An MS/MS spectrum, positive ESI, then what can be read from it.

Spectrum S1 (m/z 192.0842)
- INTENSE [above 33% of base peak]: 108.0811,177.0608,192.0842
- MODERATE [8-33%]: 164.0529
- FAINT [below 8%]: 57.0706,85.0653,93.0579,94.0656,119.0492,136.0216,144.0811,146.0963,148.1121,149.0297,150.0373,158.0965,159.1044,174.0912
Likely formula C11H13NS ([M+H]+, ion C11H14NS+). Estimated probability 0.71. tR 478 s.
Peaks: 57.0706 C4H9+; 94.0656 C6H8N+ loss of C5H6S; 108.0811 C7H10N+ loss of C4H4S; 136.0216 C7H6NS+ loss of C4H8; 146.0963 C10H12N+ loss of CH2S; 148.1121 C10H14N+ loss of CS; 159.1044 C11H13N+•; 164.0529 C9H10NS+ loss of C2H4; 177.0608 C10H11NS+•; 192.0842 C11H14NS+ (precursor)

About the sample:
Mass spectrometer: Q Exactive HF
Preparation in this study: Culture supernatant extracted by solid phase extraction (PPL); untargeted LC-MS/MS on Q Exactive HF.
Run details: material: culture supernatant; extract: solid phase extraction (PPL)
Title: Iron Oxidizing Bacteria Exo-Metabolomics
